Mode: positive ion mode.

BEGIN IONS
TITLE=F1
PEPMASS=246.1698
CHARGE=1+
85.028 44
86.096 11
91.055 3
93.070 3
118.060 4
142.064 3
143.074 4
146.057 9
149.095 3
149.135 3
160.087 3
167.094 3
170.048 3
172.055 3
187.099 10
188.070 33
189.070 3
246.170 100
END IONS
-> Composition C12H24NO4+; not identified further. Confidence 0.95. Observed at 103 s.
Assigned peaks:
  m/z 246.170 C12H24NO4+ precursor
  m/z 149.095 C10H13O+
  m/z 93.070 C7H9+
  m/z 86.096 C5H12N+
  m/z 85.028 C4H5O2+

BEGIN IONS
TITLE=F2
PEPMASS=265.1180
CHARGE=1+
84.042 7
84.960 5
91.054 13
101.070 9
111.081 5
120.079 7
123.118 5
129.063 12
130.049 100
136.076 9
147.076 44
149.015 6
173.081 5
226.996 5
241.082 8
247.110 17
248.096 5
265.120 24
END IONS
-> Phenylacetylglutamine, NC(=O)CCC(NC(=O)Cc1ccccc1)C(=O)O; C13H16N2O4, [M+H]+. No standard was run. Likely class: Carboxylic acids and derivatives. Confidence 0.91. Observed at 107 s.
Possible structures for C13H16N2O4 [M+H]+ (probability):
  Phenylacetylglutamine, NC(=O)CCC(NC(=O)Cc1ccccc1)C(=O)O: 91%
  not listed: 9%
Assigned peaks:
  m/z 265.120 C13H17N2O4+ precursor
  m/z 173.081 C8H13O4+
  m/z 147.076 C5H11N2O3+ from *NC(CCC(N)=O)C(=O)O
  m/z 130.049 C5H8NO3+ from *C(CCC(N)=O)C(=O)O
  m/z 101.070 C4H9N2O+
  m/z 91.054 C7H7+ benzyl/tropylium

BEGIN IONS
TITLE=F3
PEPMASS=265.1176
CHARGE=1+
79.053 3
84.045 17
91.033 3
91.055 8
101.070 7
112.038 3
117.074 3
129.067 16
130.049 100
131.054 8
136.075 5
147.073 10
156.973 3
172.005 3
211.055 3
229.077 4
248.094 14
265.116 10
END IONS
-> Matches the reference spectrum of Phenylacetylglutamine. Formula C13H16N2O4, ion [M+H]+, structure NC(=O)CCC(NC(=O)Cc1ccccc1)C(=O)O. Compound class: Carboxylic acids and derivatives. Observed at 109 s.
Assigned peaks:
  m/z 265.116 C13H17N2O4+ precursor
  m/z 136.075 C8H10NO+ from *NC(=O)Cc1ccccc1
  m/z 130.049 C5H8NO3+ from *C(CCC(N)=O)C(=O)O
  m/z 101.070 C4H9N2O+
  m/z 84.045 C4H6NO+

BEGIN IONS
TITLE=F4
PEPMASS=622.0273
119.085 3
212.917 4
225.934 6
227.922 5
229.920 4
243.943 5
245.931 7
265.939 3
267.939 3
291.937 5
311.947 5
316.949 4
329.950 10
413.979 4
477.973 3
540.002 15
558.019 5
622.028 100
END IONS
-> No annotation. Observed at 129 s.

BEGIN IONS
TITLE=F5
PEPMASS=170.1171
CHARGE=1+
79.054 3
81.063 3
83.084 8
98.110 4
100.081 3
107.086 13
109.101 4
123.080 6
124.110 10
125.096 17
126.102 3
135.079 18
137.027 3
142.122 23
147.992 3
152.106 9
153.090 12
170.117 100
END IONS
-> Composition C9H16NO2+; not identified further. Confidence 1.00. Observed at 130 s.
Assigned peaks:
  m/z 170.117 C9H16NO2+ precursor
  m/z 153.090 C9H13O2+
  m/z 152.106 C9H14NO+
  m/z 142.122 C8H16NO+
  m/z 135.079 C9H11O+
  m/z 125.096 C8H13O+
  m/z 123.080 C8H11O+
  m/z 109.101 C8H13+
  m/z 83.084 C6H11+
  m/z 79.054 C6H7+

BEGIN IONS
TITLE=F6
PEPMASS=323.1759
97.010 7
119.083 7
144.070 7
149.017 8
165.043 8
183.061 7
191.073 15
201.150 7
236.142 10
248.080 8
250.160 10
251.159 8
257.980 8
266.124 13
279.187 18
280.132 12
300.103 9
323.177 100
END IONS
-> Unknown. Observed at 149 s.

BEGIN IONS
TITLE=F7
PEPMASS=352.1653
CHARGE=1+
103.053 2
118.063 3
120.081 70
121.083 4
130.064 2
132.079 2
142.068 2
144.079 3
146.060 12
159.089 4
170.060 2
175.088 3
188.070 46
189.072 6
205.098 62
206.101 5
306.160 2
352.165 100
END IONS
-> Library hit: H-phe-trp-oh; C20H21N3O3; [M+H]+; NC(Cc1ccccc1)C(=O)NC(Cc1c[nH]c2ccccc12)C(=O)O. Class: Carboxylic acids and derivatives. Observed at 155 s.
Assigned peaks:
  m/z 352.165 C20H22N3O3+ precursor
  m/z 306.160 C19H20N3O+
  m/z 188.070 C11H10NO2+ from *C(Cc1c[nH]c2ccccc12)C(=O)O
  m/z 146.060 C9H8NO+
  m/z 130.064 C9H8N+ indolylmethyl (quinolinium)
  m/z 120.081 C8H10N+ phenylalanine immonium
  m/z 103.053 C8H7+

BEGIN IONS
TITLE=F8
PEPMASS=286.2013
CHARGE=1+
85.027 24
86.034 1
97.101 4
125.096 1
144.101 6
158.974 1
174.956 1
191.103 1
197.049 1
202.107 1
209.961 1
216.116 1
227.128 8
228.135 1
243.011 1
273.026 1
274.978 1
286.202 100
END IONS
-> [M+H]+ of CAR 8:1, C15H27NO4 (rule-based lipid annotation). Double-bond position and branching are not determined. Observed at 183 s.
Assigned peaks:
  m/z 286.202 C15H28NO4+ precursor
  m/z 202.107 C9H16NO4+
  m/z 144.101 C7H14NO2+
  m/z 97.101 C7H13+
  m/z 85.027 C4H5O2+

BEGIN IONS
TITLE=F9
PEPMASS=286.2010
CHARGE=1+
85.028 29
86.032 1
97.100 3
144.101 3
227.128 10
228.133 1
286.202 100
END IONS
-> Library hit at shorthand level: CAR 8:1 | C15H27NO4 | [M+H]+. Compound class: acylcarnitine. Observed at 185 s.
Assigned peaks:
  m/z 286.202 C15H28NO4+ precursor
  m/z 227.128 C12H19O4+
  m/z 144.101 C7H14NO2+
  m/z 85.028 C4H5O2+

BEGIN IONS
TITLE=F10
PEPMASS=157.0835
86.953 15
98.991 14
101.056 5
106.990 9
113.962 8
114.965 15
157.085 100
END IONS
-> Not annotated. Observed at 189 s.

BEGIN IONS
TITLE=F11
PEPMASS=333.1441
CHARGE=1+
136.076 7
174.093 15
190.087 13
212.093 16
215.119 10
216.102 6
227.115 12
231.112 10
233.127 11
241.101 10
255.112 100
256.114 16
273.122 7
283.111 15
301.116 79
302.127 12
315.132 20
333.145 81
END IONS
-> Ion C17H21N2O5+, likely [M+H]+ of C17H20N2O5; structure open. Confidence 0.94. Observed at 204 s.
Assigned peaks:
  m/z 333.145 C17H21N2O5+ precursor
  m/z 315.132 C17H19N2O4+
  m/z 301.116 C16H17N2O4+
  m/z 273.122 C15H17N2O3+
  m/z 255.112 C15H15N2O2+
  m/z 233.127 C13H17N2O2+
  m/z 231.112 C13H15N2O2+
  m/z 212.093 C13H12N2O+•
  m/z 136.076 C8H10NO+

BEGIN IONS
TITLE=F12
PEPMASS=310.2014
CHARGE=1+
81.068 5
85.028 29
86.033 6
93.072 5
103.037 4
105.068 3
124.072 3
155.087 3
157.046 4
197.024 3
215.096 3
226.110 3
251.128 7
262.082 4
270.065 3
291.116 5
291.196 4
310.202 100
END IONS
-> Level 3: CAR 10:3 | C17H27NO4 | [M+H]+. Observed at 206 s.
Assigned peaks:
  m/z 310.202 C17H28NO4+ precursor
  m/z 251.128 C14H19O4+
  m/z 85.028 C4H5O2+

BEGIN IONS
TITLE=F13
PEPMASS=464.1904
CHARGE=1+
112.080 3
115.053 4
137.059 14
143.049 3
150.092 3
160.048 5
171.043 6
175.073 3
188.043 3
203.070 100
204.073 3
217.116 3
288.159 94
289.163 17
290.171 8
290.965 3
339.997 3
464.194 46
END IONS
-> Ion C23H30NO9+, likely [M+H]+ of C23H29NO9; structure open. Likely class: Organooxygen compounds. Confidence 0.95. Observed at 216 s.
Possible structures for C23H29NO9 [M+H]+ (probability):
  COc1cc(C=CC=CC(=O)N2CCCCC2)ccc1OC1OC(C(=O)O)C(O)C(O)C1O (in silico): 21%
  COc1ccc(C=CC=CC(=O)N2CCCCC2)cc1OC1OC(C(=O)O)C(O)C(O)C1O (in silico): 3%
  not listed: 76%
Assigned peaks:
  m/z 464.194 C23H30NO9+ precursor
  m/z 288.159 C17H22NO3+
  m/z 203.070 C12H11O3+
  m/z 171.043 C11H7O2+
  m/z 137.059 C8H9O2+

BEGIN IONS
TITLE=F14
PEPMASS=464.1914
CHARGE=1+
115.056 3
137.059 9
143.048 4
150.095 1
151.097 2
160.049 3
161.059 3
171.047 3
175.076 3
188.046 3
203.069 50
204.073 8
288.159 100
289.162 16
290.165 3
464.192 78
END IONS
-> Ion C23H30NO9+, likely [M+H]+ of C23H29NO9; structure open. Likely class: Organooxygen compounds. Confidence 0.96. Observed at 217 s.
Possible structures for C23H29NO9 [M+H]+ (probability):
  COc1cc(C=CC=CC(=O)N2CCCCC2)ccc1OC1OC(C(=O)O)C(O)C(O)C1O (in silico): 21%
  COc1ccc(C=CC=CC(=O)N2CCCCC2)cc1OC1OC(C(=O)O)C(O)C(O)C1O (in silico): 3%
  not listed: 76%
Assigned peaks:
  m/z 464.192 C23H30NO9+ precursor
  m/z 288.159 C17H22NO3+
  m/z 203.069 C12H11O3+
  m/z 137.059 C8H9O2+

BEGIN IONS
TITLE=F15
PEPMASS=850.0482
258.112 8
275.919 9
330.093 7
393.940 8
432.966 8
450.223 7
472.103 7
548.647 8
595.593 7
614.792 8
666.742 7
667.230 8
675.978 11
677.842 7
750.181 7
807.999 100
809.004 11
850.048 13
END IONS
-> No confident match or formula. Observed at 229 s.

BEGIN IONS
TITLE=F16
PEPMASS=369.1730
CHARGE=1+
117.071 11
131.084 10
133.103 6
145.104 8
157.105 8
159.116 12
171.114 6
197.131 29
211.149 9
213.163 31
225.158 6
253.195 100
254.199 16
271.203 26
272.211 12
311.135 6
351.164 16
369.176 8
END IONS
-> Level 2: dehydroepiandrosterone sulfate | C19H28O5S | [M+H]+ | CC12CCC3C(CC=C4CC(OS(=O)(=O)O)CCC43C)C1CCC2=O. Class: Lipids and lipid-like molecules > Steroids and steroid derivatives. Observed at 259 s.
Assigned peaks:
  m/z 213.163 C16H21+
  m/z 197.131 C15H17+
  m/z 159.116 C12H15+
  m/z 157.105 C9H17S+
  m/z 145.104 C8H17S+

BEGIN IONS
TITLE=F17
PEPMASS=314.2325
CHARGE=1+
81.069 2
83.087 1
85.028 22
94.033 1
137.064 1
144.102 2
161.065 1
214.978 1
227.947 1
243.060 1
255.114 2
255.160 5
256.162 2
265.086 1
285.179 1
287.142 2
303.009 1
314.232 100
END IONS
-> Composition C17H32NO4+; not identified further. Likely class: Fatty Acyls. Confidence 0.99. Observed at 263 s.
Assigned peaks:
  m/z 314.232 C17H32NO4+ precursor
  m/z 144.102 C7H14NO2+
  m/z 85.028 C4H5O2+
  m/z 81.069 C6H9+

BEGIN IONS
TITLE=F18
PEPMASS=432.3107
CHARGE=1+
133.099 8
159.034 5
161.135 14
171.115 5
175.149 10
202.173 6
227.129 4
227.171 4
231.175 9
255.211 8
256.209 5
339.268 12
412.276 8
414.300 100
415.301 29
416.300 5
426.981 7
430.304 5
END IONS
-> Composition C26H42NO4+; not identified further. Confidence 1.00. Observed at 287 s.
Assigned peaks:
  m/z 414.300 C26H40NO3+
  m/z 339.268 C24H35O+
  m/z 171.115 C13H15+

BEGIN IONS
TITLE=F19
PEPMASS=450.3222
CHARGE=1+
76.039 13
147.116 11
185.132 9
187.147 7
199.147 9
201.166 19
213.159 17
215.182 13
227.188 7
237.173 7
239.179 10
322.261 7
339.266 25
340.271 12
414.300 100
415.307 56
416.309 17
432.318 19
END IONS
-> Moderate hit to Glycoursodeoxycholic acid, CC(CCC(=O)NCC(=O)O)C1CCC2C3C(O)CC4CC(O)CCC4(C)C3CCC12C; C26H43NO5 as [M+H]+. The formula is firmer than the structure. Compound class: Steroids and steroid derivatives. Observed at 288 s.
Assigned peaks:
  m/z 415.307 C26H41NO3+•
  m/z 414.300 C26H40NO3+
  m/z 339.266 C24H35O+
  m/z 239.179 C18H23+
  m/z 199.147 C15H19+
  m/z 187.147 C14H19+
  m/z 185.132 C14H17+
  m/z 147.116 C11H15+

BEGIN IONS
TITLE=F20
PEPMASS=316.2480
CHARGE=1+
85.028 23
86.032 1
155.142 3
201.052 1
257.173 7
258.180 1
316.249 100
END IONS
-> Composition C17H34NO4+; not identified further. Likely class: Fatty Acyls. Confidence 1.00. Observed at 292 s.
Assigned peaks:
  m/z 316.249 C17H34NO4+ precursor
  m/z 257.173 C14H25O4+
  m/z 155.142 C10H19O+
  m/z 85.028 C4H5O2+

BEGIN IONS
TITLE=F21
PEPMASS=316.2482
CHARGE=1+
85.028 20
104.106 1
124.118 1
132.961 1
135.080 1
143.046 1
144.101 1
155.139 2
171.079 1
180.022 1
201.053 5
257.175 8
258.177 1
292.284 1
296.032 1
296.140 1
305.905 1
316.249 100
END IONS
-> Level 3: CAR 10:0 | C17H33NO4 | [M+H]+. Observed at 293 s.
Assigned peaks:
  m/z 316.249 C17H34NO4+ precursor
  m/z 257.175 C14H25O4+
  m/z 85.028 C4H5O2+

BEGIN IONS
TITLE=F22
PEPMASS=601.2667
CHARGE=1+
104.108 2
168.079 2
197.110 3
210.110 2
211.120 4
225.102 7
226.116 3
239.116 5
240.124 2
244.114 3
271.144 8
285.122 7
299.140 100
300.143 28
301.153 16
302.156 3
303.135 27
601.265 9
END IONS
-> Composition C33H37N4O7+; not identified further. Likely class: Tetrapyrroles and derivatives. Confidence 0.95. Observed at 315 s.
Assigned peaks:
  m/z 601.265 C33H37N4O7+ precursor
  m/z 303.135 C19H17N3O+•
  m/z 301.153 C17H21N2O3+
  m/z 299.140 C20H17N3+•
  m/z 285.122 C16H17N2O3+
  m/z 271.144 C16H19N2O2+
  m/z 239.116 C15H15N2O+
  m/z 225.102 C14H13N2O+

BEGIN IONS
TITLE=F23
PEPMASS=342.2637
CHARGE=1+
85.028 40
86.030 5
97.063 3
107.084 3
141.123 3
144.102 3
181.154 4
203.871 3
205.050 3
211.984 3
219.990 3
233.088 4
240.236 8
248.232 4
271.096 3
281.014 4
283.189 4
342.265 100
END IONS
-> [M+H]+ of CAR 12:1, C19H35NO4 (rule-based lipid annotation). Observed at 322 s.
Assigned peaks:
  m/z 342.265 C19H36NO4+ precursor
  m/z 283.189 C16H27O4+
  m/z 144.102 C7H14NO2+
  m/z 85.028 C4H5O2+

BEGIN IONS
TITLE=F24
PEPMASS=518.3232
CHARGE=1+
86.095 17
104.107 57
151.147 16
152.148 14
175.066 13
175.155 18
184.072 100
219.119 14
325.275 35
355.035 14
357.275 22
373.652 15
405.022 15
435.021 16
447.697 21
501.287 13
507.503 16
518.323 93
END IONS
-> [M+H]+ of LPC 18:3, C26H48NO7P (rule-based lipid annotation). Observed at 335 s.
Assigned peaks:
  m/z 518.323 C26H49NO7P+ precursor
  m/z 325.275 C23H35N+•
  m/z 184.072 C5H15NO4P+
  m/z 151.147 C11H19+
  m/z 104.107 C5H14NO+
  m/z 86.095 C5H12N+

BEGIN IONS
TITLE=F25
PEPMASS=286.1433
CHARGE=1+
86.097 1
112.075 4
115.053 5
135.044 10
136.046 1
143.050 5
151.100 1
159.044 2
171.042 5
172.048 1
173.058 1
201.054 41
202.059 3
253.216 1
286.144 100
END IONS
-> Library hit: Piperine; C17H19NO3; [M+H]+; O=C(C=CC=Cc1ccc2c(c1)OCO2)N1CCCCC1. Belongs to Alkaloids and derivatives. Observed at 344 s.
Assigned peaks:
  m/z 286.144 C17H20NO3+ precursor
  m/z 201.054 C12H9O3+ from *C(=O)C=CC=Cc1ccc2c(c1)OCO2
  m/z 173.058 C11H9O2+ from *C=CC=Cc1ccc2c(c1)OCO2
  m/z 159.044 C10H7O2+
  m/z 135.044 C8H7O2+
  m/z 115.053 C9H7+
  m/z 112.075 C6H10NO+ from *C(=O)N1CCCCC1
  m/z 86.097 C5H12N+ from *N1CCCCC1

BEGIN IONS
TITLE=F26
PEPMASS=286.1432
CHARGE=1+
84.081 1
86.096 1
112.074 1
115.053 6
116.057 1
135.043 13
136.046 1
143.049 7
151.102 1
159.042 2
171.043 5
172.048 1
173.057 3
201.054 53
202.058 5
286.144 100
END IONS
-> [M+H]+, C17H19NO3, C(=CC=Cc1ccc2c(c1)OCO2)C(=O)N1CCCCC1, Piperine [level 2]. Class: Alkaloids and derivatives. Observed at 345 s.
Assigned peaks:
  m/z 286.144 C17H20NO3+ precursor
  m/z 201.054 C12H9O3+ from *C(=O)C=CC=Cc1ccc2c(c1)OCO2
  m/z 171.043 C11H7O2+
  m/z 143.049 C10H7O+
  m/z 135.043 C8H7O2+
  m/z 115.053 C9H7+
  m/z 86.096 C5H12N+ from *N1CCCCC1
  m/z 84.081 C5H10N+ tetrahydropyridinium (piperidine type)

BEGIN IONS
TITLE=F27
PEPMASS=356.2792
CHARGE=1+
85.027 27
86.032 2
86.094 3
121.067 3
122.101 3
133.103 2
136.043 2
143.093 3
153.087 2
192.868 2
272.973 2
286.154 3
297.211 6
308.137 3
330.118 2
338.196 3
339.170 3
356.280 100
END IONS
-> Composition C20H38NO4+; not identified further. Likely class: Fatty Acyls. Confidence 0.96. Observed at 347 s.
Assigned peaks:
  m/z 356.280 C20H38NO4+ precursor
  m/z 85.027 C4H5O2+

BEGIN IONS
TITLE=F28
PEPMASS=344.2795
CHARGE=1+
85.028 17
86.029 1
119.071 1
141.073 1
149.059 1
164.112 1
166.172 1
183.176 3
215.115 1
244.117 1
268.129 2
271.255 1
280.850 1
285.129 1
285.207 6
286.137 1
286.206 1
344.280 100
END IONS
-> Composition C19H38NO4+; not identified further. Likely class: Fatty Acyls. Confidence 1.00. Observed at 352 s.
Assigned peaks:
  m/z 344.280 C19H38NO4+ precursor
  m/z 149.059 C9H9O2+
  m/z 119.071 C5H11O3+
  m/z 85.028 C4H5O2+

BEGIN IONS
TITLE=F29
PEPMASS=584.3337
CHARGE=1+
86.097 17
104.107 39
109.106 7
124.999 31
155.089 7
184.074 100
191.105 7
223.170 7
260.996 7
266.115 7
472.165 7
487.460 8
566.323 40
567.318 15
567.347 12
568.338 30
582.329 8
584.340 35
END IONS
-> Composition C30H51NO8P+; not identified further. Likely class: Glycerophospholipids. Confidence 0.95. Observed at 365 s.
Assigned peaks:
  m/z 566.323 C30H49NO7P+
  m/z 266.115 C10H21NO5P+
  m/z 191.105 C12H15O2+
  m/z 184.074 C12H10NO+
  m/z 124.999 C2H6O4P+
  m/z 104.107 C5H14NO+
  m/z 86.097 C5H12N+

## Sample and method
Organism: Homo sapiens
Mass spectrometer: maXis 4G
Preparation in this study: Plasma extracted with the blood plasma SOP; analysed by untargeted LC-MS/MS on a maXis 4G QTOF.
Clinical group: liver cirrhosis
Material: blood plasma
Study: Nobel twin study blood plasma
Keywords: blood, serum, twins, NAFLD, Cirrhosis
